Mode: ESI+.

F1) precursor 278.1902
278.190 100 C20H24N+ (precursor)
91.055 68 C7H7+ benzyl/tropylium
233.132 65 C18H17+ (loss of C2H7N)
105.070 52 C8H9+
117.070 46 C9H9+
191.085 26 C15H11+ (loss of C5H13N)
84.081 19 C5H10N+
218.109 15 C17H14+•
155.085 15 C12H11+
205.102 13 C16H13+ (*C=C1c2ccccc2CCc2ccccc21)
ID: Putatively Amitriptyline (C20H23N, [M+H]+): CN(C)CCC=C1c2ccccc2CCc2ccccc21. It comes off at 3.6 min.

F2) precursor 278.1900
278.190 100 C20H24N+ (precursor)
233.132 65 C18H17+ (loss of C2H7N)
91.055 58 C7H7+
105.070 53 C8H9+
117.070 51 C9H9+
191.085 28 C15H11+ (loss of C5H13N)
84.081 20 C5H10N+
155.085 15 C12H11+
218.108 14 C17H14+•
205.101 13 C16H13+ (loss of C4H11N)
ID: The ion is C20H24N+. (p = 1.00). It comes off at 3.7 min.

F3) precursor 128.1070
128.107 100 C7H14NO+ (precursor)
72.081 77 C4H10N+ (loss of C3H4O)
55.055 17 C4H7+ (loss of C3H7NO)
83.086 17 C6H11+ (loss of CH3NO)
58.029 15 C2H4NO+ (loss of C5H10)
57.070 13 C4H9+ (loss of C3H5NO)
69.070 13 C5H9+ (loss of C2H5NO)
60.045 12 C2H6NO+ (loss of C5H8)
86.097 7 C5H12N+ (loss of C2H2O)
83.050 5 C5H7O+ (loss of C2H7N)
ID: The ion is C7H14NO+. (p = 0.97). It comes off at 3.5 min.

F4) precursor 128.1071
128.107 100 C7H14NO+ (precursor)
72.081 74 C4H10N+ (loss of C3H4O)
55.055 23 C4H7+ (loss of C3H7NO)
83.086 16 C6H11+ (loss of CH3NO)
58.029 15 C2H4NO+ (loss of C5H10)
57.071 13 C4H9+ (loss of C3H5NO)
60.045 11 C2H6NO+ (loss of C5H8)
69.071 9 C5H9+ (loss of C2H5NO)
86.097 9 C5H12N+ (loss of C2H2O)
58.066 4 C3H8N+ (loss of C4H6O)
ID: The ion is C7H14NO+. (p = 0.97). It comes off at 3.6 min.

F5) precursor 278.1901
278.190 100 C20H24N+ (precursor)
233.132 66 C18H17+ (loss of C2H7N)
91.055 62 C7H7+ benzyl/tropylium
105.070 53 C8H9+
117.070 49 C9H9+
191.085 29 C15H11+ (loss of C5H13N)
84.081 17 C5H10N+
155.085 16 C12H11+
218.109 15 C17H14+•
205.101 15 C16H13+ (*C=C1c2ccccc2CCc2ccccc21)
ID: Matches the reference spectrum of Amitriptyline. Formula C20H23N, ion [M+H]+, structure c1ccc2c(c1)C(=CCCN(C)C)c1ccccc1CC2. It comes off at 3.5 min.

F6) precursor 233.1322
233.132 100 C18H17+ (precursor)
91.055 62 C7H7+
105.070 30 C8H9+
218.109 22 C17H14+•
117.070 20 C9H9+
191.085 18 C15H11+ (loss of C3H6)
205.101 13 C16H13+ (loss of C2H4)
155.086 10 C12H11+ (loss of C6H6)
204.093 8 C16H12+•
178.078 4
ID: The ion is C18H17+. Possibly formed in the source. (p = 1.00). It comes off at 3.4 min.

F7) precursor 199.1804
74.097 100 C4H12N+
100.076 32 C5H10NO+ (loss of C6H13N)
199.180 25 C11H23N2O+ (precursor)
83.086 8 C6H11+
72.045 6 C3H6NO+
55.055 4 C4H7+
69.070 3
117.102 3
ID: C11H23N2O+; most likely C11H22N2O as [M+H]+. No structure assigned. Class: Organic carbonic acids and derivatives. (p = 0.96). It comes off at 3.5 min.
Possible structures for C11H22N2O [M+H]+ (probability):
0.20 3-cyclohexyl-1,1-diethylurea, CCN(CC)C(=O)NC1CCCCC1
0.80 something else

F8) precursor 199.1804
74.097 100 C4H12N+
100.076 26 C5H10NO+ (loss of C6H13N)
199.180 25 C11H23N2O+ (precursor)
83.086 8 C6H11+
72.045 8 C3H6NO+
117.102 2
ID: C11H23N2O+; most likely C11H22N2O as [M+H]+. No structure assigned. (p = 0.96). It comes off at 3.7 min.
Possible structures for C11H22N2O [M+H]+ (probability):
0.20 3-cyclohexyl-1,1-diethylurea, CCN(CC)C(=O)NC1CCCCC1
0.80 something else

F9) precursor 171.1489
89.071 100 C3H9N2O+ (loss of C6H10)
171.149 94 C9H19N2O+ (precursor)
72.045 86 C3H6NO+ (loss of C6H13N)
83.086 25 C6H11+ (loss of C3H8N2O)
55.055 11 C4H7+
ID: C9H19N2O+; most likely C9H18N2O as [M+H]+. No structure assigned. (p = 0.91). It comes off at 3.3 min.
Possible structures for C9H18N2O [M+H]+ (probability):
0.28 3-Cyclohexyl-1,1-dimethylurea, CN(C)C(=O)NC1CCCCC1
0.72 something else

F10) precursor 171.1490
89.071 100 C3H9N2O+ (loss of C6H10)
171.149 97 C9H19N2O+ (precursor)
72.045 86 C3H6NO+ (loss of C6H13N)
83.086 26 C6H11+ (loss of C3H8N2O)
55.055 10 C4H7+
148.978 2
ID: C9H19N2O+; most likely C9H18N2O as [M+H]+. No structure assigned. (p = 0.91). It comes off at 3.4 min.
Possible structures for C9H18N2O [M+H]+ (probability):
0.28 3-Cyclohexyl-1,1-dimethylurea, CN(C)C(=O)NC1CCCCC1
0.72 something else

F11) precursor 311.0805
156.077 100 C6H10N3O2+ (*Nc1cc(OC)nc(OC)n1)
156.011 76 C6H6NO2S+ (*S(=O)(=O)c1ccc(N)cc1)
311.080 69 C12H15N4O4S+ (precursor)
108.045 32 C6H6NO+
245.103 18 C12H13N4O2+ (loss of H2O2S)
92.050 12 C6H6N+ (*c1ccc(N)cc1)
155.069 9
218.023 8 C6H8N3O4S+ (*S(=O)(=O)Nc1cc(OC)nc(OC)n1)
68.050 7
230.080 7
ID: Level 2: Sulfadimethoxine | C12H14N4O4S | [M+H]+ | COc1cc(NS(=O)(=O)c2ccc(N)cc2)nc(OC)n1. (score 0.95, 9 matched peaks). It comes off at 3.5 min.

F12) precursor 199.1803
74.097 100 C4H12N+
100.076 33 C5H10NO+ (loss of C6H13N)
199.180 27 C11H23N2O+ (precursor)
83.086 6 C6H11+
72.045 5 C3H6NO+
69.070 4 C5H9+
117.102 3
55.055 3
ID: C11H23N2O+; most likely C11H22N2O as [M+H]+. No structure assigned. (p = 0.96). It comes off at 3.4 min.
Possible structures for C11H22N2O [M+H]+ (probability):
0.20 3-cyclohexyl-1,1-diethylurea, CCN(CC)C(=O)NC1CCCCC1
0.80 something else

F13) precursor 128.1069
128.107 100 C7H14NO+ (precursor)
72.081 77 C4H10N+ (loss of C3H4O)
83.086 22 C6H11+ (loss of CH3NO)
55.055 17 C4H7+ (loss of C3H7NO)
58.029 15 C2H4NO+ (loss of C5H10)
60.045 12 C2H6NO+ (loss of C5H8)
69.071 11 C5H9+ (loss of C2H5NO)
57.071 10 C4H9+ (loss of C3H5NO)
86.097 9 C5H12N+ (loss of C2H2O)
82.066 5 C5H8N+ (loss of C2H6O)
ID: The ion is C7H14NO+. (p = 0.97). It comes off at 3.4 min.

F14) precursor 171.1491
89.071 100 C3H9N2O+ (loss of C6H10)
171.149 97 C9H19N2O+ (precursor)
72.045 87 C3H6NO+ (loss of C6H13N)
83.086 23 C6H11+ (loss of C3H8N2O)
55.055 11 C4H7+
69.070 4
148.977 3
ID: C9H19N2O+; most likely C9H18N2O as [M+H]+. No structure assigned. (p = 0.90). It comes off at 3.6 min.
Possible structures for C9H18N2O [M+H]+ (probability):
0.28 3-Cyclohexyl-1,1-dimethylurea, CN(C)C(=O)NC1CCCCC1
0.72 something else

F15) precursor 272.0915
272.091 100 C15H14NO4+ (precursor)
200.107 82 C13H14NO+ (loss of C2O3)
228.102 53 C14H14NO2+ (loss of CO2)
188.106 34
244.096 28
172.112 24 C12H14N+ (loss of C3O4)
172.076 14 C11H10NO+
216.101 13 C13H14NO2+ (loss of C2O2)
204.102 13
145.137 10
ID: The ion is C15H14NO4+. (p = 0.99). It comes off at 3.6 min.

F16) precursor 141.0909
55.055 100 C4H7+ (loss of C4H6O2)
69.034 54 C4H5O+ (loss of C4H8O)
87.044 28 C4H7O2+ (loss of C4H6)
113.964 23
131.974 16
72.938 14
141.090 7 C8H13O2+ (precursor)
95.050 7 C6H7O+ (loss of C2H6O)
95.085 7 C7H11+ (loss of CH2O2)
59.050 6 C3H7O+ (loss of C5H6O)
ID: The ion is C8H13O2+. (p = 1.00). It comes off at 3.6 min.

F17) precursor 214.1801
95.086 100 C7H11+
141.000 99
95.050 57 C6H7O+
158.027 47
81.070 39 C6H9+
67.055 27 C5H7+
53.039 24 C4H5+
161.132 23 C12H17+ (loss of 2 H2O + NH3)
69.070 22 C5H9+
109.101 21 C8H13+
ID: The ion is C12H24NO2+. (p = 0.91). It comes off at 3.6 min.

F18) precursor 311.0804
156.077 100 C6H10N3O2+
156.011 83 C6H6NO2S+
311.080 75 C12H15N4O4S+ (precursor)
108.045 49 C6H6NO+
245.103 18 C12H13N4O2+ (loss of H2O2S)
92.050 15 C6H6N+
218.024 12 C6H8N3O4S+ (loss of C6H7N)
68.050 7
236.032 6
110.060 6 C6H8NO+
ID: Sulfadimethoxine, C12H14N4O4S, [M+H]+, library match (level 2). SMILES COc1cc(NS(=O)(=O)c2ccc(N)cc2)nc(OC)n1 Could also be Sulfadoxine (COc1ncnc(NS(=O)(=O)c2ccc(N)cc2)c1OC). It comes off at 3.4 min.

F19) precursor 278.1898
278.190 100 C20H24N+ (precursor)
233.132 66 C18H17+ (loss of C2H7N)
91.055 58 C7H7+ benzyl/tropylium
105.070 49 C8H9+
117.070 45 C9H9+
191.085 27 C15H11+ (loss of C5H13N)
84.081 17 C5H10N+
218.109 14 C17H14+•
155.085 14 C12H11+
205.101 12 C16H13+ (*C=C1c2ccccc2CCc2ccccc21)
ID: C20H23N, seen as [M+H]+. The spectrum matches Amitriptyline, CN(C)CCC=C1c2ccccc2CCc2ccccc21 (MSI level 2). It comes off at 3.4 min.

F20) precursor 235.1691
235.169 100 C15H23O2+ (precursor)
179.106 39 C11H15O2+ (loss of C4H8)
57.071 37 C4H9+
184.930 6
229.927 4
108.139 3
ID: C15H23O2+; most likely C15H22O2 as [M+H]+. No structure assigned. (p = 0.93). It comes off at 3.5 min.
Possible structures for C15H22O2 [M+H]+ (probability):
0.36 3,5-Ditert-butyl-4-hydroxybenzaldehyde, CC(C)(C)c1cc(C=O)cc(C(C)(C)C)c1O
0.06 3,5-Di-tert-butylsalicylaldehyde, CC(C)(C)c1cc(C=O)c(O)c(C(C)(C)C)c1
0.58 something else

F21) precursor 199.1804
74.097 100 C4H12N+
100.076 30 C5H10NO+ (loss of C6H13N)
199.180 28 C11H23N2O+ (precursor)
69.070 14 C5H9+
83.086 9 C6H11+
135.117 7 C10H15+ (loss of CH8N2O)
72.045 6 C3H6NO+
107.086 6 C8H11+ (loss of C3H12N2O)
93.070 5 C7H9+
95.086 4 C7H11+
ID: C11H23N2O+; most likely C11H22N2O as [M+H]+. No structure assigned. (p = 0.94). It comes off at 3.6 min.
Possible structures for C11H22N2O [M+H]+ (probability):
0.20 3-cyclohexyl-1,1-diethylurea, CCN(CC)C(=O)NC1CCCCC1
0.80 something else

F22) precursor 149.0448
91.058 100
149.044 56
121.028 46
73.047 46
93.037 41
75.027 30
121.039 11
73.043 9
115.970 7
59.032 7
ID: Unassigned. It comes off at 3.5 min.

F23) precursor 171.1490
89.071 100 C3H9N2O+ (loss of C6H10)
171.149 97 C9H19N2O+ (precursor)
72.045 92 C3H6NO+ (loss of C6H13N)
83.086 24 C6H11+ (loss of C3H8N2O)
55.055 12 C4H7+
148.977 3
ID: C9H19N2O+; most likely C9H18N2O as [M+H]+. No structure assigned. (p = 0.90). It comes off at 3.5 min.
Possible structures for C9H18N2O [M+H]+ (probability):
0.28 3-Cyclohexyl-1,1-dimethylurea, CN(C)C(=O)NC1CCCCC1
0.72 something else

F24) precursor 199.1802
74.097 100 C4H12N+
100.076 32 C5H10NO+ (loss of C6H13N)
199.180 27 C11H23N2O+ (precursor)
83.086 8 C6H11+
72.045 6 C3H6NO+
117.102 3
55.055 3
69.070 2
ID: C11H23N2O+; most likely C11H22N2O as [M+H]+. No structure assigned. (p = 0.96). It comes off at 3.3 min.
Possible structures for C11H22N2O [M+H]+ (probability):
0.20 3-cyclohexyl-1,1-diethylurea, CCN(CC)C(=O)NC1CCCCC1
0.80 something else

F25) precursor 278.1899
278.190 100 C20H24N+ (precursor)
233.132 71 C18H17+ (loss of C2H7N)
91.055 66 C7H7+ benzyl/tropylium
105.070 52 C8H9+
117.070 50 C9H9+
191.085 28 C15H11+ (loss of C5H13N)
84.081 19 C5H10N+
155.085 15 C12H11+
218.109 15 C17H14+•
205.101 15 C16H13+ (*C=C1c2ccccc2CCc2ccccc21)
ID: Level 2: Amitriptyline | C20H23N | [M+H]+ | c12ccccc1C(=CCCN(C)C)c1ccccc1CC2. It comes off at 3.5 min.

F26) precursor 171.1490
89.071 100 C3H9N2O+ (loss of C6H10)
171.149 92 C9H19N2O+ (precursor)
72.045 88 C3H6NO+ (loss of C6H13N)
83.086 28 C6H11+ (loss of C3H8N2O)
55.055 10 C4H7+
69.070 2
ID: C9H19N2O+; most likely C9H18N2O as [M+H]+. No structure assigned. (p = 0.91). It comes off at 3.5 min.
Possible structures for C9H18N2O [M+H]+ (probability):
0.28 3-Cyclohexyl-1,1-dimethylurea, CN(C)C(=O)NC1CCCCC1
0.72 something else

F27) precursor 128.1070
128.107 100 C7H14NO+ (precursor)
72.081 78 C4H10N+ (loss of C3H4O)
83.086 21 C6H11+ (loss of CH3NO)
58.029 19 C2H4NO+ (loss of C5H10)
55.055 18 C4H7+ (loss of C3H7NO)
60.045 13 C2H6NO+ (loss of C5H8)
69.071 13 C5H9+ (loss of C2H5NO)
57.071 12 C4H9+ (loss of C3H5NO)
86.097 11 C5H12N+ (loss of C2H2O)
83.050 4 C5H7O+ (loss of C2H7N)
ID: The ion is C7H14NO+. (p = 0.97). It comes off at 3.6 min.

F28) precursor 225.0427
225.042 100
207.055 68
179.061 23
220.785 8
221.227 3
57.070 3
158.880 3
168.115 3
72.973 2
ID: No annotation. It comes off at 3.5 min.

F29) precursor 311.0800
156.077 100 C6H10N3O2+ (*Nc1cc(OC)nc(OC)n1)
311.080 68 C12H15N4O4S+ (precursor)
156.011 63 C6H6NO2S+ (*S(=O)(=O)c1ccc(N)cc1)
108.045 42 C6H6NO+
245.103 18 C12H13N4O2+ (loss of H2O2S)
92.050 15 C6H6N+ (*c1ccc(N)cc1)
218.023 11 C6H8N3O4S+ (*S(=O)(=O)Nc1cc(OC)nc(OC)n1)
155.069 7
236.033 4
68.050 4
ID: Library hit: Sulfadimethoxine; C12H14N4O4S; [M+H]+; COc1cc(NS(=O)(=O)c2ccc(N)cc2)nc(OC)n1. It comes off at 3.4 min.

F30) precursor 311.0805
156.077 100 C6H10N3O2+
156.011 76 C6H6NO2S+
311.080 73 C12H15N4O4S+ (precursor)
108.045 46 C6H6NO+
245.103 17 C12H13N4O2+ (loss of H2O2S)
92.050 14 C6H6N+
218.023 12 C6H8N3O4S+ (loss of C6H7N)
68.050 8 C4H6N+
155.069 6
236.033 5
ID: [M+H]+ of Sulfadimethoxine (C12H14N4O4S); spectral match. COc1cc(NS(=O)(=O)c2ccc(N)cc2)nc(OC)n1 The isomer Sulfadoxine (COc1ncnc(NS(=O)(=O)c2ccc(N)cc2)c1OC) fits about as well. It comes off at 3.3 min.

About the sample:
MS platform: Q Exactive HF
Run type: pooled QC
Data set: Tuebingen Natural Product discover Class
Keywords: Natural compounds, Streptomyces
